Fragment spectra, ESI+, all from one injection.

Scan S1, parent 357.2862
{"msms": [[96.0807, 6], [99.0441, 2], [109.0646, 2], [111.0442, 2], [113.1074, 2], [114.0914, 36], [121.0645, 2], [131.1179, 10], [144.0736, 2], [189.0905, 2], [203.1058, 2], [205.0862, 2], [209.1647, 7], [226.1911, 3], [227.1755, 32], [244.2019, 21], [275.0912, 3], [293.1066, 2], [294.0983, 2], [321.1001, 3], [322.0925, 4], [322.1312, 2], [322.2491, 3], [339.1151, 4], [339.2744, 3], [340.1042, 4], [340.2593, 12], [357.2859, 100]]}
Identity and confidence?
C18H37N4O3+; most likely C18H36N4O3 as [M+H]+. No structure assigned. RT = 162 s.
Possible structures for C18H36N4O3 [M+H]+ (probability): NCCCCCC(=O)NCCCCCC(=O)NCCCCCC(N)=O (in silico) 15%; something else 85%
Peaks: 96.0807 C6H10N+; 99.0441 C5H7O2+; 109.0646 C7H9O+; 111.0442 C6H7O2+; 113.1074 C6H13N2+; 114.0914 C6H12NO+; 121.0645 C8H9O+; 131.1179 C6H15N2O+; 189.0905 C12H13O2+; 209.1647 C12H21N2O+; 226.1911 C12H24N3O+; 227.1755 C12H23N2O2+; 244.2019 C12H26N3O2+; 322.2491 C18H32N3O2+ (loss of H2O + NH3); 339.2744 C18H35N4O2+ (loss of H2O); 340.2593 C18H34N3O3+ (loss of NH3); 357.2859 precursor

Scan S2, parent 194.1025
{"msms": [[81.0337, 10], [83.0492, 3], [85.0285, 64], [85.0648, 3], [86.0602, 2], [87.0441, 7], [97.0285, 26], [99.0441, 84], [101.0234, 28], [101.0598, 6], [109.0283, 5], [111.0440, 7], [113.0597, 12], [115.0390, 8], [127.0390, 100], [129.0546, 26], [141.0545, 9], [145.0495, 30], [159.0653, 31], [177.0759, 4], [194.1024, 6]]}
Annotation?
C7H16NO5+; most likely C7H12O5 as [M+NH4]+. No structure assigned. RT = 55 s.
Peaks: 81.0337 C5H5O+; 85.0285 C4H5O2+; 87.0441 C4H7O2+; 97.0285 C5H5O2+ (loss of C2H11NO3); 99.0441 C5H7O2+ (loss of C2H9NO3); 101.0234 C4H5O3+ (loss of C3H11NO2); 101.0598 C5H9O2+ (loss of C2H7NO3); 109.0283 C6H5O2+ (loss of CH11NO3); 111.0440 C6H7O2+ (loss of CH9NO3); 113.0597 C6H9O2+ (loss of CH7NO3); 115.0390 C5H7O3+ (loss of C2H9NO2); 127.0390 C6H7O3+ (loss of CH9NO2); 129.0546 C6H9O3+ (loss of CH7NO2); 141.0545 C7H9O3+ (loss of 2 H2O + NH3); 145.0495 C6H9O4+ (loss of CH7NO); 159.0653 C7H11O4+ (loss of H2O + NH3); 194.1024 precursor

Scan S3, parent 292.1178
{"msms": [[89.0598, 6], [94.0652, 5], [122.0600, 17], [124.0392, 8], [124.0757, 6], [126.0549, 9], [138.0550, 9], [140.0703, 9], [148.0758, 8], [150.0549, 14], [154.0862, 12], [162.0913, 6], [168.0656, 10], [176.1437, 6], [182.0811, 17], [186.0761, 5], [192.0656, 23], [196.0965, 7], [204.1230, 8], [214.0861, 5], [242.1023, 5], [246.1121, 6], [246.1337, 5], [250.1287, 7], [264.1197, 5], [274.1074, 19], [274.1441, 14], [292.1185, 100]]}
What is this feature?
The ion is C15H18NO5+. RT = 138 s.
Peaks: 89.0598 C4H9O2+; 94.0652 C6H8N+; 122.0600 C7H8NO+; 124.0392 C6H6NO2+; 124.0757 C7H10NO+; 126.0549 C6H8NO2+; 138.0550 C7H8NO2+; 140.0703 C7H10NO2+; 148.0758 C9H10NO+; 150.0549 C8H8NO2+; 154.0862 C8H12NO2+; 162.0913 C10H12NO+; 168.0656 C8H10NO3+; 176.1437 C12H18N+; 182.0811 C9H12NO3+; 186.0761 C8H12NO4+; 192.0656 C10H10NO3+; 196.0965 C10H14NO3+ (loss of C5H4O2); 214.0861 C13H12NO2+ (loss of C2H6O3); 242.1023 C11H16NO5+ (loss of C4H2); 246.1121 C14H16NO3+ (loss of CH2O2); 274.1074 C15H16NO4+ (loss of H2O); 292.1185 precursor

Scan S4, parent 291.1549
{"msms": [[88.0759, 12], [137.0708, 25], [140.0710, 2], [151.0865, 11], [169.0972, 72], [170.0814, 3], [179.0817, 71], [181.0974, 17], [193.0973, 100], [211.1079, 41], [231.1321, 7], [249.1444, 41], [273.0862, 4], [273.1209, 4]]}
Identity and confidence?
C12H23N2O6+; most likely C12H22N2O6 as [M+H]+. No structure assigned. RT = 67 s.
Peaks: 88.0759 C4H10NO+; 137.0708 C7H9N2O+; 151.0865 C8H11N2O+; 169.0972 C8H13N2O2+; 179.0817 C9H11N2O2+; 181.0974 C9H13N2O2+; 193.0973 C10H13N2O2+ (loss of C2H10O4); 211.1079 C10H15N2O3+ (loss of C2H8O3); 249.1444 C10H21N2O5+ (loss of C2H2O)

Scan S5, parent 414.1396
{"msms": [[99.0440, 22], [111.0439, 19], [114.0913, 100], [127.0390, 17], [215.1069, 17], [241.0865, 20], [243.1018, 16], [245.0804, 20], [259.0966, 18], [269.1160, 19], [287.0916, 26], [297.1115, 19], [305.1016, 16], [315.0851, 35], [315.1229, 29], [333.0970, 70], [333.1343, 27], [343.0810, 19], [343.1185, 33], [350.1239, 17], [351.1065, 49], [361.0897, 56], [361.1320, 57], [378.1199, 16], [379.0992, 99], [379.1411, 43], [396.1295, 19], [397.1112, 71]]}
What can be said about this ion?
The ion is C18H24NO10+. RT = 158 s.
Peaks: 99.0440 C5H7O2+; 111.0439 C6H7O2+; 127.0390 C6H7O3+; 215.1069 C14H15O2+; 241.0865 C15H13O3+; 243.1018 C15H15O3+; 245.0804 C14H13O4+; 259.0966 C15H15O4+; 287.0916 C16H15O5+; 305.1016 C16H17O6+; 315.0851 C17H15O6+ (loss of CH9NO4); 333.0970 C17H17O7+ (loss of CH7NO3); 343.0810 C18H15O7+ (loss of H9NO3); 350.1239 C17H20NO7+ (loss of CH2O2 + H2O); 351.1065 C17H19O8+ (loss of CH5NO2); 378.1199 C18H20NO8+ (loss of 2 H2O); 396.1295 C18H22NO9+ (loss of H2O)

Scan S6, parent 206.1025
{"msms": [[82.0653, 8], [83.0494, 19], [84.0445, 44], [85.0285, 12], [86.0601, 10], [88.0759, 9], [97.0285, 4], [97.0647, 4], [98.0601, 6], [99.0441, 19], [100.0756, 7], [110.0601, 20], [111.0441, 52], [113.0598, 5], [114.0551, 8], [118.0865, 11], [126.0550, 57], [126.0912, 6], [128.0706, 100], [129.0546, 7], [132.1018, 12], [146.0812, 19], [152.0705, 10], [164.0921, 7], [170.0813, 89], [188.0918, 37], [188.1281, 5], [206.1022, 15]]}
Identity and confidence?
C8H16NO5+; most likely C8H15NO5 as [M+H]+. No structure assigned. RT = 49 s.
Peaks: 82.0653 C5H8N+; 83.0494 C5H7O+; 84.0445 C4H6NO+; 85.0285 C4H5O2+; 86.0601 C4H8NO+; 88.0759 C4H10NO+; 97.0285 C5H5O2+; 98.0601 C5H8NO+; 99.0441 C5H7O2+; 100.0756 C5H10NO+; 110.0601 C6H8NO+ (loss of C2H8O4); 111.0441 C6H7O2+ (loss of C2H9NO3); 113.0598 C6H9O2+ (loss of C2H7NO3); 114.0551 C5H8NO2+ (loss of C3H8O3); 118.0865 C5H12NO2+ (loss of C3H4O3); 126.0550 C6H8NO2+ (loss of C2H8O3); 126.0912 C7H12NO+ (loss of CH4O4); 128.0706 C6H10NO2+ (loss of C2H6O3); 129.0546 C6H9O3+ (loss of C2H7NO2); 132.1018 C6H14NO2+ (loss of C2H2O3); 146.0812 C6H12NO3+ (loss of C2H4O2); 152.0705 C8H10NO2+ (loss of 3 H2O); 164.0921 C6H14NO4+ (loss of C2H2O); 170.0813 C8H12NO3+ (loss of 2 H2O); 188.0918 C8H14NO4+ (loss of H2O); 206.1022 precursor

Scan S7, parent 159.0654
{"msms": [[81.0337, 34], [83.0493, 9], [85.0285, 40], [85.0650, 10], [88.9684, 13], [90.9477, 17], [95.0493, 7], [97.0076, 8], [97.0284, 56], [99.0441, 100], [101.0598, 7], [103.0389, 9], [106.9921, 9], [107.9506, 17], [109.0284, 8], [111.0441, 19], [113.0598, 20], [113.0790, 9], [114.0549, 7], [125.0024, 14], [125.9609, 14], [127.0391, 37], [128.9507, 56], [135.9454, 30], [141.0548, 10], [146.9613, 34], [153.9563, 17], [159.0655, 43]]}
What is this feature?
The ion is C7H11O4+. Possibly formed in the source. RT = 61 s.
Peaks: 81.0337 C5H5O+ (loss of C2H6O3); 83.0493 C5H7O+ (loss of C2H4O3); 85.0285 C4H5O2+ (loss of C3H6O2); 85.0650 C5H9O+ (loss of C2H2O3); 95.0493 C6H7O+ (loss of CH2O2 + H2O); 97.0284 C5H5O2+ (loss of C2H6O2); 99.0441 C5H7O2+ (loss of C2H4O2); 101.0598 C5H9O2+ (loss of C2H2O2); 103.0389 C4H7O3+ (loss of C3H4O); 109.0284 C6H5O2+ (loss of CH6O2); 111.0441 C6H7O2+ (loss of CH4O2); 113.0598 C6H9O2+ (loss of CH2O2); 127.0391 C6H7O3+ (loss of CH4O); 141.0548 C7H9O3+ (loss of H2O); 159.0655 precursor

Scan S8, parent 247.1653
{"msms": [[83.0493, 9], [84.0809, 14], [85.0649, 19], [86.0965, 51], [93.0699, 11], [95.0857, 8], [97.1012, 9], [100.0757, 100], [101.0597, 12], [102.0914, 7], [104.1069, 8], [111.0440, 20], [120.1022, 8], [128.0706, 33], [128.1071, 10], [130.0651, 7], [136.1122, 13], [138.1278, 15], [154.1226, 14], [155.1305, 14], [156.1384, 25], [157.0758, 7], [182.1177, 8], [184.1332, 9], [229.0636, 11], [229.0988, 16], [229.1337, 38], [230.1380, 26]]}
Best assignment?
The ion is C11H23N2O4+. RT = 164 s.
Peaks: 83.0493 C5H7O+; 84.0809 C5H10N+; 85.0649 C5H9O+; 86.0965 C5H12N+; 93.0699 C7H9+; 95.0857 C7H11+; 97.1012 C7H13+; 100.0757 C5H10NO+; 101.0597 C5H9O2+; 102.0914 C5H12NO+; 104.1069 C5H14NO+; 111.0440 C6H7O2+; 120.1022 C5H14NO2+; 128.0706 C6H10NO2+; 128.1071 C7H14NO+; 130.0651 C9H8N+; 136.1122 C9H14N+; 138.1278 C9H16N+; 154.1226 C9H16NO+ (loss of C2H7NO3); 156.1384 C9H18NO+ (loss of C2H5NO3); 182.1177 C10H16NO2+ (loss of CH7NO2); 184.1332 C10H18NO2+ (loss of CH5NO2); 230.1380 C11H20NO4+ (loss of NH3)

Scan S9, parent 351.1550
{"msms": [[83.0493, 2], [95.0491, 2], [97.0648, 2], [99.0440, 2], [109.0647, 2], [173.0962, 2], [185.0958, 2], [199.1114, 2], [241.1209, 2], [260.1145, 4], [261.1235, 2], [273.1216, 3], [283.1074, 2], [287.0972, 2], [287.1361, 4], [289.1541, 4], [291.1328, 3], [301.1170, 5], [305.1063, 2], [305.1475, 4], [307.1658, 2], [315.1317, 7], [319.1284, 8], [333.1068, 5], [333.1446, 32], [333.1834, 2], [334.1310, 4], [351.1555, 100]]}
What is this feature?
Tentative composition C17H23N2O6+. RT = 187 s.
Peaks: 83.0493 C5H7O+; 95.0491 C6H7O+; 97.0648 C6H9O+; 99.0440 C5H7O2+; 109.0647 C7H9O+; 173.0962 C12H13O+; 185.0958 C13H13O+; 199.1114 C14H15O+; 260.1145 C14H16N2O3+•; 261.1235 C14H17N2O3+ (loss of C3H6O3); 283.1074 C16H15N2O3+ (loss of CH8O3); 287.1361 C13H21NO6+•; 289.1541 C16H21N2O3+ (loss of CH2O3); 291.1328 C15H19N2O4+ (loss of C2H4O2); 301.1170 C16H17N2O4+ (loss of CH6O2); 307.1658 C16H23N2O4+ (loss of CO2); 319.1284 C16H19N2O5+ (loss of CH4O); 333.1446 C17H21N2O5+ (loss of H2O); 351.1555 precursor

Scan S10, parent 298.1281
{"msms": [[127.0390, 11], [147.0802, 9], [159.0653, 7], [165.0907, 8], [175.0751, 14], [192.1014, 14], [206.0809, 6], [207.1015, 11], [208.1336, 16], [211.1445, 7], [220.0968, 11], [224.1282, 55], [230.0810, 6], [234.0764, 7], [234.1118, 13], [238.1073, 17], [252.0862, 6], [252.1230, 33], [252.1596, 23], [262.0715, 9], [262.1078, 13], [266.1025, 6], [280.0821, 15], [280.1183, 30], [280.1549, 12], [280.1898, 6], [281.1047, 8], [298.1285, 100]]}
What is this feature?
C14H20NO6+; most likely C14H19NO6 as [M+H]+. No structure assigned. RT = 179 s.
Peaks: 127.0390 C6H7O3+; 147.0802 C10H11O+; 159.0653 C7H11O4+; 165.0907 C10H13O2+; 175.0751 C11H11O2+; 192.1014 C11H14NO2+; 206.0809 C11H12NO3+ (loss of C3H8O3); 207.1015 C12H15O3+ (loss of C2H5NO3); 208.1336 C12H18NO2+ (loss of C2H2O4); 220.0968 C12H14NO3+ (loss of C2H6O3); 224.1282 C12H18NO3+ (loss of C2H2O3); 230.0810 C13H12NO3+ (loss of CH8O3); 234.0764 C12H12NO4+ (loss of C2H8O2); 234.1118 C13H16NO3+ (loss of CH2O2 + H2O); 238.1073 C12H16NO4+ (loss of C2H4O2); 252.0862 C12H14NO5+ (loss of C2H6O); 252.1230 C13H18NO4+ (loss of CH2O2); 262.1078 C14H16NO4+ (loss of 2 H2O); 266.1025 C13H16NO5+ (loss of CH4O); 280.1183 C14H18NO5+ (loss of H2O); 298.1285 precursor

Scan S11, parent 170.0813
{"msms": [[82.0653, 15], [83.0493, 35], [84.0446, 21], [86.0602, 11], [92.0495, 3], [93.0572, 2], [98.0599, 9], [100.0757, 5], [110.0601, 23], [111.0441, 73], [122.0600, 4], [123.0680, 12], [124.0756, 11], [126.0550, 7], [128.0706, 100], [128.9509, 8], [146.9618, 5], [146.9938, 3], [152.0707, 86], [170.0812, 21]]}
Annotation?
The ion is C8H12NO3+. May be an in-source fragment of S6. RT = 50 s.
Peaks: 82.0653 C5H8N+ (loss of C3H4O3); 83.0493 C5H7O+ (loss of C3H5NO2); 84.0446 C4H6NO+ (loss of C4H6O2); 86.0602 C4H8NO+ (loss of C4H4O2); 98.0599 C5H8NO+ (loss of C3H4O2); 100.0757 C5H10NO+ (loss of C3H2O2); 110.0601 C6H8NO+ (loss of C2H4O2); 111.0441 C6H7O2+ (loss of C2H5NO); 122.0600 C7H8NO+ (loss of CH4O2); 123.0680 C7H9NO+•; 124.0756 C7H10NO+ (loss of CH2O2); 126.0550 C6H8NO2+ (loss of C2H4O); 128.0706 C6H10NO2+ (loss of C2H2O); 152.0707 C8H10NO2+ (loss of H2O); 170.0812 precursor

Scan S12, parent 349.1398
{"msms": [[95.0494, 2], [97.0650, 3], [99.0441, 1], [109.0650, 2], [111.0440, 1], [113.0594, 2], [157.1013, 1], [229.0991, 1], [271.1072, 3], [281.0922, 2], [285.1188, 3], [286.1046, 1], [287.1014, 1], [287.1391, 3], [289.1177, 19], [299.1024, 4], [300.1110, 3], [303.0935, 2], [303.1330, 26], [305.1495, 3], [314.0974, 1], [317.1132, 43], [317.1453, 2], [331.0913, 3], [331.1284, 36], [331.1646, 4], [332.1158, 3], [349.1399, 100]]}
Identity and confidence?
C17H21N2O6+; most likely C17H20N2O6 as [M+H]+. No structure assigned. RT = 151 s.
Peaks: 95.0494 C6H7O+; 97.0650 C6H9O+; 109.0650 C7H9O+; 113.0594 C6H9O2+; 271.1072 C15H15N2O3+ (loss of C2H6O3); 281.0922 C16H13N2O3+ (loss of CH8O3); 287.1391 C16H19N2O3+ (loss of CH2O3); 289.1177 C15H17N2O4+ (loss of C2H4O2); 299.1024 C16H15N2O4+ (loss of CH6O2); 303.1330 C16H19N2O4+ (loss of CH2O2); 305.1495 C16H21N2O4+ (loss of CO2); 317.1132 C16H17N2O5+ (loss of CH4O); 331.1284 C17H19N2O5+ (loss of H2O); 349.1399 precursor

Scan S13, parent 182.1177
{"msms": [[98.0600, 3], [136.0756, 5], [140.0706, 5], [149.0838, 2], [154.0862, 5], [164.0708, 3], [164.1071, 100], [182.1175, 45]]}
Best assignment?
C10H16NO2+; most likely C10H15NO2 as [M+H]+. No structure assigned. RT = 188 s.
Peaks: 136.0756 C8H10NO+ (loss of C2H6O); 140.0706 C7H10NO2+ (loss of C3H6); 154.0862 C8H12NO2+ (loss of C2H4); 164.1071 C10H14NO+ (loss of H2O); 182.1175 precursor

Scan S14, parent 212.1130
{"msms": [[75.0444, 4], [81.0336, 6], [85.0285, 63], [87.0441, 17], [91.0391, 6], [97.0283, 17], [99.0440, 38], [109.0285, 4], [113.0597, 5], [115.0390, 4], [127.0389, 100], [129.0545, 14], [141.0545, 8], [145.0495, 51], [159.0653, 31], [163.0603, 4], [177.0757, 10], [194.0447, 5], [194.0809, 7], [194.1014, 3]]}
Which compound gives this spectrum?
C7H18NO6+; most likely C7H14O6 as [M+NH4]+. No structure assigned. RT = 46 s.
Peaks: 75.0444 C3H7O2+; 81.0336 C5H5O+; 85.0285 C4H5O2+; 87.0441 C4H7O2+; 91.0391 C3H7O3+; 97.0283 C5H5O2+; 99.0440 C5H7O2+; 113.0597 C6H9O2+ (loss of CH9NO4); 115.0390 C5H7O3+ (loss of C2H11NO3); 127.0389 C6H7O3+ (loss of CH11NO3); 129.0545 C6H9O3+ (loss of CH9NO3); 141.0545 C7H9O3+ (loss of H9NO3); 145.0495 C6H9O4+ (loss of CH9NO2); 159.0653 C7H11O4+ (loss of 2 H2O + NH3); 177.0757 C7H13O5+ (loss of H2O + NH3)

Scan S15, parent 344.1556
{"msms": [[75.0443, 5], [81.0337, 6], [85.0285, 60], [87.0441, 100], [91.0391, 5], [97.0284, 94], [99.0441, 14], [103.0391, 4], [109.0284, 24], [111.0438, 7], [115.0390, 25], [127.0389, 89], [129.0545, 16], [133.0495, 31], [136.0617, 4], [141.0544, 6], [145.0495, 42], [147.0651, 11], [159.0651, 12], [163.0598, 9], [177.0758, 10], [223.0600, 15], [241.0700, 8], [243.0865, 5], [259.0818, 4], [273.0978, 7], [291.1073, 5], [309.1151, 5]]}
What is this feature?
C12H26NO10+; most likely C12H22O10 as [M+NH4]+. No structure assigned. RT = 51 s.
Peaks: 75.0443 C3H7O2+; 81.0337 C5H5O+; 85.0285 C4H5O2+; 87.0441 C4H7O2+; 91.0391 C3H7O3+; 97.0284 C5H5O2+; 99.0441 C5H7O2+; 103.0391 C4H7O3+; 109.0284 C6H5O2+; 111.0438 C6H7O2+; 115.0390 C5H7O3+; 127.0389 C6H7O3+; 129.0545 C6H9O3+; 133.0495 C5H9O4+; 141.0544 C7H9O3+; 145.0495 C6H9O4+; 147.0651 C6H11O4+; 159.0651 C7H11O4+; 163.0598 C6H11O5+; 177.0758 C7H13O5+; 241.0700 C11H13O6+; 243.0865 C11H15O6+; 259.0818 C11H15O7+ (loss of CH11NO3); 273.0978 C12H17O7+ (loss of H9NO3); 291.1073 C12H19O8+ (loss of 2 H2O + NH3)

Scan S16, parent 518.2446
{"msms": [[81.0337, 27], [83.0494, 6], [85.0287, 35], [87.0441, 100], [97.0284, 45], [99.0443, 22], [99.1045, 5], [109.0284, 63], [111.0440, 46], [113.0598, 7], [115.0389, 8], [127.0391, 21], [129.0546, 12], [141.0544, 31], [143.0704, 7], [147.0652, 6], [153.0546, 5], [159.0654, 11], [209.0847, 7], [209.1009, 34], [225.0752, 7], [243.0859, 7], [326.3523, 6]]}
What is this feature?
C20H40NO14+; most likely C20H36O14 as [M+NH4]+. No structure assigned. Class: Organooxygen compounds. RT = 59 s.
Peaks: 81.0337 C5H5O+; 83.0494 C5H7O+; 85.0287 C4H5O2+; 87.0441 C4H7O2+; 97.0284 C5H5O2+; 99.0443 C5H7O2+; 109.0284 C6H5O2+; 111.0440 C6H7O2+; 113.0598 C6H9O2+; 115.0389 C5H7O3+; 127.0391 C6H7O3+; 129.0546 C6H9O3+; 141.0544 C7H9O3+; 143.0704 C7H11O3+; 147.0652 C6H11O4+; 153.0546 C8H9O3+; 159.0654 C7H11O4+; 225.0752 C11H13O5+; 243.0859 C11H15O6+

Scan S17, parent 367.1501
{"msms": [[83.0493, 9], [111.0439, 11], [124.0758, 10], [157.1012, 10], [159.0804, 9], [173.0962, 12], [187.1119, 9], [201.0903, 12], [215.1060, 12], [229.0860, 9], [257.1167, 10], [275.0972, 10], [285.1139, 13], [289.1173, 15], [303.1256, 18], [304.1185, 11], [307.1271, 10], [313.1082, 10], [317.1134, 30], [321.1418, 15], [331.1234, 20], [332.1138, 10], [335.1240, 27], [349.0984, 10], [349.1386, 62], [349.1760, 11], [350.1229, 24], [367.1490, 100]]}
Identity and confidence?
The ion is C17H23N2O7+. RT = 186 s.
Peaks: 83.0493 C5H7O+; 111.0439 C6H7O2+; 124.0758 C7H10NO+; 157.1012 C12H13+; 159.0804 C11H11O+; 173.0962 C12H13O+; 187.1119 C13H15O+; 201.0903 C13H13O2+; 215.1060 C14H15O2+; 229.0860 C14H13O3+; 257.1167 C16H17O3+; 289.1173 C15H17N2O4+ (loss of C2H6O3); 304.1185 C16H18NO5+ (loss of CH5NO2); 317.1134 C16H17N2O5+ (loss of CH6O2); 332.1138 C17H18NO6+ (loss of H2O + NH3); 335.1240 C16H19N2O6+ (loss of CH4O); 349.1386 C17H21N2O6+ (loss of H2O); 350.1229 C17H20NO7+ (loss of NH3); 367.1490 precursor

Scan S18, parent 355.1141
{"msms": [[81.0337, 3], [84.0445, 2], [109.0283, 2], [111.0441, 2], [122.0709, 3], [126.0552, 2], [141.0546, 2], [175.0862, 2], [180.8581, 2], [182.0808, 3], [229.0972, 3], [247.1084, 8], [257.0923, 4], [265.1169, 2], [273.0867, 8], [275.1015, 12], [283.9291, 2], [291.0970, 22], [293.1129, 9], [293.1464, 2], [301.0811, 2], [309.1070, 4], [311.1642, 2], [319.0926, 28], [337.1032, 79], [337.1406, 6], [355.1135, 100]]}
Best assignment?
C15H19N2O8+; most likely C15H18N2O8 as [M+H]+. No structure assigned. RT = 58 s.
Possible structures for C15H18N2O8 [M+H]+ (probability): O=C(O)CCCC(NC=CC1=CC(C(=O)O)=NC(C(=O)O)C1)C(=O)O (in silico) 8%; Nc1c(CC(=O)O)c(N)c(CC(=O)O)c(CC(=O)O)c1CCC(=O)O 4%; Nc1c(CCC(=O)O)c(CC(=O)O)c(N)c(CC(=O)O)c1CC(=O)O 3%; something else 85%
Peaks: 229.0972 C13H13N2O2+; 247.1084 C13H15N2O3+; 257.0923 C14H13N2O3+ (loss of CH6O5); 273.0867 C14H13N2O4+ (loss of CH6O4); 275.1015 C14H15N2O4+ (loss of CH4O4); 291.0970 C14H15N2O5+ (loss of CH2O2 + H2O); 293.1129 C14H17N2O5+ (loss of CH2O3); 309.1070 C14H17N2O6+ (loss of CH2O2); 319.0926 C15H15N2O6+ (loss of 2 H2O); 337.1032 C15H17N2O7+ (loss of H2O); 355.1135 precursor

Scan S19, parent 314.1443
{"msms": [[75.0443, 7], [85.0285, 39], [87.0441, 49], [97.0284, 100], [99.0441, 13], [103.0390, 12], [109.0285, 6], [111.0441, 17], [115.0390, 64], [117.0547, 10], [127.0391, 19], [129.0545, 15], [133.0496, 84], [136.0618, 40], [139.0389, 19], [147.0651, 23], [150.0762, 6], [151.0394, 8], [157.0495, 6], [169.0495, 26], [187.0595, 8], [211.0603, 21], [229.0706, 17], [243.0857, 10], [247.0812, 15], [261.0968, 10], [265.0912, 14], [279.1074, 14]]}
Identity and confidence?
C11H24NO9+; most likely C11H20O9 as [M+NH4]+. No structure assigned. RT = 52 s.
Peaks: 75.0443 C3H7O2+; 85.0285 C4H5O2+; 87.0441 C4H7O2+; 97.0284 C5H5O2+; 99.0441 C5H7O2+; 103.0390 C4H7O3+; 109.0285 C6H5O2+; 111.0441 C6H7O2+; 115.0390 C5H7O3+; 117.0547 C5H9O3+; 127.0391 C6H7O3+; 129.0545 C6H9O3+; 133.0496 C5H9O4+; 139.0389 C7H7O3+; 147.0651 C6H11O4+; 150.0762 C5H12NO4+; 151.0394 C8H7O3+; 157.0495 C7H9O4+; 169.0495 C8H9O4+; 187.0595 C8H11O5+; 211.0603 C10H11O5+; 229.0706 C10H13O6+ (loss of CH11NO3); 243.0857 C11H15O6+ (loss of H9NO3); 247.0812 C10H15O7+ (loss of CH9NO2); 261.0968 C11H17O7+ (loss of 2 H2O + NH3); 265.0912 C10H17O8+ (loss of CH7NO); 279.1074 C11H19O8+ (loss of H2O + NH3)

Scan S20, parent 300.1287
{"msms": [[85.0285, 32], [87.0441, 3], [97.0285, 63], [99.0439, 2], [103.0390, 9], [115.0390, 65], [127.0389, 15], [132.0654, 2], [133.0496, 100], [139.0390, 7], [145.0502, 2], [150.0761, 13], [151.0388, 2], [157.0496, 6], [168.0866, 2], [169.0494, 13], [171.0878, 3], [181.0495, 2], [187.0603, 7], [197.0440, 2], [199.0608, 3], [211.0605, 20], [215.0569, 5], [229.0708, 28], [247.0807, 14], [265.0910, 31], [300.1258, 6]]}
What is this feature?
C10H22NO9+; most likely C10H18O9 as [M+NH4]+. No structure assigned. RT = 46 s.
Peaks: 85.0285 C4H5O2+; 97.0285 C5H5O2+; 103.0390 C4H7O3+; 115.0390 C5H7O3+; 127.0389 C6H7O3+; 133.0496 C5H9O4+; 139.0390 C7H7O3+; 150.0761 C5H12NO4+; 157.0496 C7H9O4+; 169.0494 C8H9O4+; 187.0603 C8H11O5+; 211.0605 C10H11O5+ (loss of H11NO4); 229.0708 C10H13O6+ (loss of H9NO3); 247.0807 C10H15O7+ (loss of 2 H2O + NH3); 265.0910 C10H17O8+ (loss of H2O + NH3); 300.1258 precursor

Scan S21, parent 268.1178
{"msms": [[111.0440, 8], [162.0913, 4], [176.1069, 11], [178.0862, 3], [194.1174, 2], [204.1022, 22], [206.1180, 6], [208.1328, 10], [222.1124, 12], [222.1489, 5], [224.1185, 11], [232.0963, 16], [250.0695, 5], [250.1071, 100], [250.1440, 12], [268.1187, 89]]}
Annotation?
C13H18NO5+; most likely C13H17NO5 as [M+H]+. No structure assigned. RT = 111 s.
Peaks: 111.0440 C6H7O2+; 162.0913 C10H12NO+; 176.1069 C11H14NO+ (loss of C2H4O4); 204.1022 C12H14NO2+ (loss of CH2O2 + H2O); 206.1180 C12H16NO2+ (loss of CH2O3); 222.1124 C12H16NO3+ (loss of CH2O2); 232.0963 C13H14NO3+ (loss of 2 H2O); 250.1071 C13H16NO4+ (loss of H2O); 268.1187 precursor

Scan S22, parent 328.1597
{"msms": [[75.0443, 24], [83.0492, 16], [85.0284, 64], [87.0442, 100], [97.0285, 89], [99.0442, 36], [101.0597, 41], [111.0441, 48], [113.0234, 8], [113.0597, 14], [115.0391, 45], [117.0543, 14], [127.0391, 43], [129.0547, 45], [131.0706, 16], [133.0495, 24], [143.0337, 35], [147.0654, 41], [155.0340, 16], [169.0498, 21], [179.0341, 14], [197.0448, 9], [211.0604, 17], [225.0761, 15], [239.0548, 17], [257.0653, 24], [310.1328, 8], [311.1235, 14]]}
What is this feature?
C12H26NO9+; most likely C12H22O9 as [M+NH4]+. No structure assigned. RT = 60 s.
Peaks: 75.0443 C3H7O2+; 83.0492 C5H7O+; 85.0284 C4H5O2+; 87.0442 C4H7O2+; 97.0285 C5H5O2+; 99.0442 C5H7O2+; 101.0597 C5H9O2+; 111.0441 C6H7O2+; 113.0234 C5H5O3+; 113.0597 C6H9O2+; 115.0391 C5H7O3+; 117.0543 C5H9O3+; 127.0391 C6H7O3+; 129.0547 C6H9O3+; 131.0706 C6H11O3+; 133.0495 C5H9O4+; 143.0337 C6H7O4+; 147.0654 C6H11O4+; 155.0340 C7H7O4+; 169.0498 C8H9O4+; 179.0341 C9H7O4+; 197.0448 C9H9O5+; 211.0604 C10H11O5+; 225.0761 C11H13O5+

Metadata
Source given for the study: environmental samples
MS platform: Q Exactive
Study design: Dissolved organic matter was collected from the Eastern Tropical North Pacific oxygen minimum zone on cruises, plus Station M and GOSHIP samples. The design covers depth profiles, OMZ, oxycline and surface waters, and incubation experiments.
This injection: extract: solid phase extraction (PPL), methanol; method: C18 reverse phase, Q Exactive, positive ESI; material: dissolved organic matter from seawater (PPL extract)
Project: Lab ETNP 2017 and 2018
Repository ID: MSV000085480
